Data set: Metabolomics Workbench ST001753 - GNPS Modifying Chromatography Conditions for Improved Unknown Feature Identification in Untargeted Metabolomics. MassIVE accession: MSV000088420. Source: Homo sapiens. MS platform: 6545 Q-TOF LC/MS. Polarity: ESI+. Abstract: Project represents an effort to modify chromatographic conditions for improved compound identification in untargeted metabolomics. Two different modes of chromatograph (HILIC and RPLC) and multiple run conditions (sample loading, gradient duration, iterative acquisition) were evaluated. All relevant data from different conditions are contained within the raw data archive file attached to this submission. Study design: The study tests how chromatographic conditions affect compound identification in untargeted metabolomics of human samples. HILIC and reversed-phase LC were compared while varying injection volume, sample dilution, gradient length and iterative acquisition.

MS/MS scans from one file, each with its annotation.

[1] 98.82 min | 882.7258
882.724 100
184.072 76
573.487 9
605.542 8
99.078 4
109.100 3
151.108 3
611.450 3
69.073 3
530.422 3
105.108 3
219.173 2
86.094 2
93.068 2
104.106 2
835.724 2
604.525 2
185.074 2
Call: [M+H]+ of PC O-44:3, C52H100NO7P (rule-based lipid annotation).

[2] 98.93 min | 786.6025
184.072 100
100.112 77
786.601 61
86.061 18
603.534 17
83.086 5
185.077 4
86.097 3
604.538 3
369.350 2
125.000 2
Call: Fragment formulas: 184.072 C5H15NO4P+, 100.112 C6H14N+, 86.061 C4H8NO+. Level 3: PC 36:2 | C44H84NO8P | [M+H]+. Sum composition; the individual chains are not resolved.

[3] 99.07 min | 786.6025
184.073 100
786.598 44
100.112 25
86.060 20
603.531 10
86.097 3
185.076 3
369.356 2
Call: Fragments: 603.531 C39H71O4+, 184.073 C5H15NO4P+, 100.112 C6H14N+, 86.060 C4H8NO+. PC 36:2, C44H84NO8P, [M+H]+; phosphatidylcholine by its class-specific fragments.

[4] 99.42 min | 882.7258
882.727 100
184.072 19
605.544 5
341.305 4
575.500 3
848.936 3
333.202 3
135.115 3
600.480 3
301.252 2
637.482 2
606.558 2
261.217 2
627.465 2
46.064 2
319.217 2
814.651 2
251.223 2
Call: Fragments: 606.558 C35H77NO4P+, 575.500 C37H67O4+, 341.305 C21H41O3+, 301.252 C21H33O+. Level 3: PC O-44:3 | C52H100NO7P | [M+H]+.

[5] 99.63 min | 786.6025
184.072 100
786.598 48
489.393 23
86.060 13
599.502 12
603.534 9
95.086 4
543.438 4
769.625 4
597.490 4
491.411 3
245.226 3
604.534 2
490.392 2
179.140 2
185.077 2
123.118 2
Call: Assigned ions: 603.534 C39H71O4+, 489.393 C31H53O4+, 184.072 C5H15NO4P+, 86.060 C4H8NO+. phosphatidylcholine; PC 36:2; C44H84NO8P; [M+H]+.

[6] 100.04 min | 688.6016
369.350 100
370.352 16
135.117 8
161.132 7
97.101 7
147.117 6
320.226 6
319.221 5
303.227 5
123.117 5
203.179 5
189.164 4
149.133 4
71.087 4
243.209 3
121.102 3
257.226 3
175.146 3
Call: Fragments: 369.350 C27H45+, 161.132 C12H17+, 147.117 C11H15+, 135.117 C10H15+, 123.117 C9H15+, 97.101 C7H13+. [M+NH4]+ of CE 20:5, C47H74O2 (rule-based lipid annotation).

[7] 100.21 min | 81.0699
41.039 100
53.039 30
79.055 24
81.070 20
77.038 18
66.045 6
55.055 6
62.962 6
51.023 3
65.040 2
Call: Composition C6H9+; not identified further. Possibly formed in the source. Confidence 0.96.

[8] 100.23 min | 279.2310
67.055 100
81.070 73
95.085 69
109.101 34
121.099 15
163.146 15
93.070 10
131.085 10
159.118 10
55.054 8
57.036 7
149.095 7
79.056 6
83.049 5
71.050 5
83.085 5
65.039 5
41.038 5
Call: Peaks explained: 95.085 C7H11+, 81.070 C6H9+, 67.055 C5H7+. Composition C18H31O2+; not identified further. Confidence 1.00.

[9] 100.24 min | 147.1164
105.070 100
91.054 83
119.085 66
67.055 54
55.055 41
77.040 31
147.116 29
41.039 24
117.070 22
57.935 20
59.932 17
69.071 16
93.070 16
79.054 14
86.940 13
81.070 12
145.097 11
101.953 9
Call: Composition C11H15+; not identified further. Confidence 1.00.

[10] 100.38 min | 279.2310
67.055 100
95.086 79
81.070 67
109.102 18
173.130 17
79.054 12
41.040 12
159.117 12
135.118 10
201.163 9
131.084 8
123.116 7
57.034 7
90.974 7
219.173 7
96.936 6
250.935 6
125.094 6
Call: Fragments: 95.086 C7H11+, 67.055 C5H7+. Composition C18H31O2+; not identified further. Confidence 1.00.

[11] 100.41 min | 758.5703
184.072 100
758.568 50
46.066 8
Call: Assigned ions: 184.072 C5H15NO4P+, 46.066 C2H8N+. phosphatidylcholine; PC 34:2; C42H80NO8P; [M+H]+.

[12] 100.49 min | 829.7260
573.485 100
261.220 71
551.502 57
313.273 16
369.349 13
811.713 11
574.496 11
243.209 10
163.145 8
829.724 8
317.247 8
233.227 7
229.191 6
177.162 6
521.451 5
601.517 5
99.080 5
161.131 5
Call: Assigned ions: 573.485 C37H65O4+, 261.220 C18H29O+. Likely formula C53H96O6 ([M+H]+, ion C53H97O6+). Confidence 0.97.

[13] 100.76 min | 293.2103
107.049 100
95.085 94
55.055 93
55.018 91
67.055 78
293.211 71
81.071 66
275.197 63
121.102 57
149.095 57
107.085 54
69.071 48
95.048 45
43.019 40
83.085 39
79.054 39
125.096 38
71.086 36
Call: Main product ions: 107.049 C7H7O+, 95.085 C7H11+, 67.055 C5H7+, 55.018 C3H3O+. Composition C18H29O3+; not identified further. Confidence 1.00.

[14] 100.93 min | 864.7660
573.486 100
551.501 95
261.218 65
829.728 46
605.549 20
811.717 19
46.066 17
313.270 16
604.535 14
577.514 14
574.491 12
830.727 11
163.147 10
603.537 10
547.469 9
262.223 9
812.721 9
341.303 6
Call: Unknown.

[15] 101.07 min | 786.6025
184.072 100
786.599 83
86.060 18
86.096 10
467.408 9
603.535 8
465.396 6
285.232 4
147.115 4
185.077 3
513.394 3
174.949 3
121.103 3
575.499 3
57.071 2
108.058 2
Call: Assigned ions: 184.072 C5H15NO4P+, 86.096 C5H12N+, 86.060 C4H8NO+. Lipid: PC 36:2 (C44H84NO8P, [M+H]+). Sum composition; the individual chains are not resolved.

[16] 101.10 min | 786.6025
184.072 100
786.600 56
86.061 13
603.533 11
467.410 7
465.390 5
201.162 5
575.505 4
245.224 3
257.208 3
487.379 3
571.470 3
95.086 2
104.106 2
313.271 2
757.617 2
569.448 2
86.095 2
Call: Fragment formulas: 184.072 C5H15NO4P+, 86.061 C4H8NO+. [M+H]+ of PC 36:2, C44H84NO8P (rule-based lipid annotation). Sum composition; the individual chains are not resolved.

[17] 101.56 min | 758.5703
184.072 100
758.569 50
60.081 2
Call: phosphatidylcholine; PC 34:2; C42H80NO8P; [M+H]+.

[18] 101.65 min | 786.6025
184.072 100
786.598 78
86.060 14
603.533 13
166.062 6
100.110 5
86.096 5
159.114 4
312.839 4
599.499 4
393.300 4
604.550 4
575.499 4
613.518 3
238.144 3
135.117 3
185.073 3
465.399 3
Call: PC 36:2, C44H84NO8P, [M+H]+; phosphatidylcholine by its class-specific fragments.

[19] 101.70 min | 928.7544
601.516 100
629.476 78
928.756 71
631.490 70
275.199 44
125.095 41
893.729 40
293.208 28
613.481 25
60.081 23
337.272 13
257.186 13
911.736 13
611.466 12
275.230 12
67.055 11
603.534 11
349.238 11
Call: Fragment formulas: 631.490 C39H67O6+, 629.476 C39H65O6+, 601.516 C39H69O4+, 125.095 C8H13O+. Composition C57H102NO8+; not identified further. Confidence 0.99.

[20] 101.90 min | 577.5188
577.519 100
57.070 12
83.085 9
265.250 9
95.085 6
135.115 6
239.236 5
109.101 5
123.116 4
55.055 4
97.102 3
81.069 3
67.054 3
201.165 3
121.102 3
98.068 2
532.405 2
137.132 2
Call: Assigned ions: 239.236 C16H31O+, 123.116 C9H15+, 109.101 C8H13+, 95.085 C7H11+, 83.085 C6H11+, 57.070 C4H9+. Composition C37H69O4+; not identified further. Confidence 0.99.
